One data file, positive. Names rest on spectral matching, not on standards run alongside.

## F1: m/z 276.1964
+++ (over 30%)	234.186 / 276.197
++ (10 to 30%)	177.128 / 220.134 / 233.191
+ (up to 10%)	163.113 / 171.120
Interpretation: Composition C17H26NO2+; not identified further. Estimated probability 0.99. tR 33.7 min.
Peak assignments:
  163.113 C11H15O+
  177.128 C12H17O+ loss of C5H9NO
  220.134 C13H18NO2+ loss of C4H8
  233.191 C16H25O+ loss of HNCO
  234.186 C15H24NO+ loss of C2H2O
  276.197 precursor

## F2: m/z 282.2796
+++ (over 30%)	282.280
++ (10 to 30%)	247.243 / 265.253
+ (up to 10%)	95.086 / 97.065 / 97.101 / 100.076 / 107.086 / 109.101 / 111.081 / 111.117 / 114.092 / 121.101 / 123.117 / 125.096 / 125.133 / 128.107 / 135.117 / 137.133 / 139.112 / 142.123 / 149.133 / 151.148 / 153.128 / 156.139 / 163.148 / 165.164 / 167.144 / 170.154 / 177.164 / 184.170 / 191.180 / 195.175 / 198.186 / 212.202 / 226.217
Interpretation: FA 18:1 amide, C18H35NO, [M+H]+ (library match). Double-bond position and branching are not determined. tR 33.8 min.
Peak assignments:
  95.086 C7H11+
  97.065 C6H9O+
  97.101 C7H13+
  100.076 C5H10NO+
  107.086 C8H11+
  109.101 C8H13+
  111.081 C7H11O+
  111.117 C8H15+
  114.092 C6H12NO+
  121.101 C9H13+
  123.117 C9H15+
  125.096 C8H13O+
  125.133 C9H17+
  128.107 C7H14NO+
  135.117 C10H15+
  137.133 C10H17+
  139.112 C9H15O+
  142.123 C8H16NO+
  149.133 C11H17+
  151.148 C11H19+
  153.128 C10H17O+
  156.139 C9H18NO+
  165.164 C12H21+
  167.144 C11H19O+
  170.154 C10H20NO+
  184.170 C11H22NO+ loss of C7H14
  195.175 C13H23O+ loss of C5H13N
  198.186 C12H24NO+ loss of C6H12
  212.202 C13H26NO+ loss of C5H10
  226.217 C14H28NO+ loss of C4H8
  247.243 C18H31+ loss of H2O + NH3
  265.253 C18H33O+ loss of NH3
  282.280 precursor

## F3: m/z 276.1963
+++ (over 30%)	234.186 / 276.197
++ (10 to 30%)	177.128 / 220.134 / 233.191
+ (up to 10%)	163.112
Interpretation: Composition C17H26NO2+; not identified further. Estimated probability 0.99. tR 33.9 min.
Peak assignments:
  163.112 C11H15O+
  177.128 C12H17O+ loss of C5H9NO
  220.134 C13H18NO2+ loss of C4H8
  233.191 C16H25O+ loss of HNCO
  234.186 C15H24NO+ loss of C2H2O
  276.197 precursor

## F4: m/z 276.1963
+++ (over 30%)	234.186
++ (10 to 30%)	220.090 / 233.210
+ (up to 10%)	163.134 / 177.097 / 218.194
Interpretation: Composition C17H26NO2+; not identified further. Estimated probability 0.97. tR 33.9 min.
Peak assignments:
  234.186 C15H24NO+ loss of C2H2O

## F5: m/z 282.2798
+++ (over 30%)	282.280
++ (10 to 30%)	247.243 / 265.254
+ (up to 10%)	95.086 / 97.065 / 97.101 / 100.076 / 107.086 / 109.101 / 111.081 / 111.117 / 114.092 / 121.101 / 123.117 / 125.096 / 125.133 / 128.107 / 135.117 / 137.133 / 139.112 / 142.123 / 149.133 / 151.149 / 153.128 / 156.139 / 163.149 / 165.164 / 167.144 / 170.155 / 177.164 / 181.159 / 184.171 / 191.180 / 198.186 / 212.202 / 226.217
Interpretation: [M+H]+ of FA 18:1 amide, C18H35NO; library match, given at the level the spectrum supports. tR 33.9 min.
Peak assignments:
  95.086 C7H11+
  97.065 C6H9O+
  97.101 C7H13+
  100.076 C5H10NO+
  107.086 C8H11+
  109.101 C8H13+
  111.081 C7H11O+
  111.117 C8H15+
  114.092 C6H12NO+
  121.101 C9H13+
  123.117 C9H15+
  125.096 C8H13O+
  125.133 C9H17+
  128.107 C7H14NO+
  135.117 C10H15+
  137.133 C10H17+
  139.112 C9H15O+
  142.123 C8H16NO+
  149.133 C11H17+
  151.149 C11H19+
  153.128 C10H17O+
  156.139 C9H18NO+
  165.164 C12H21+
  167.144 C11H19O+
  170.155 C10H20NO+
  181.159 C12H21O+
  184.171 C11H22NO+ loss of C7H14
  198.186 C12H24NO+ loss of C6H12
  212.202 C13H26NO+ loss of C5H10
  226.217 C14H28NO+ loss of C4H8
  247.243 C18H31+ loss of H2O + NH3
  265.254 C18H33O+ loss of NH3
  282.280 precursor

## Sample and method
Organism: Homo sapiens
Acquired on: LTQ Orbitrap Velos
Preparation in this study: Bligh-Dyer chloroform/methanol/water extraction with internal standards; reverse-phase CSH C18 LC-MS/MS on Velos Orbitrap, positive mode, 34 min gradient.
Strain: HEK293T-ACE2
Treatment: mock infection
Material: cells
Data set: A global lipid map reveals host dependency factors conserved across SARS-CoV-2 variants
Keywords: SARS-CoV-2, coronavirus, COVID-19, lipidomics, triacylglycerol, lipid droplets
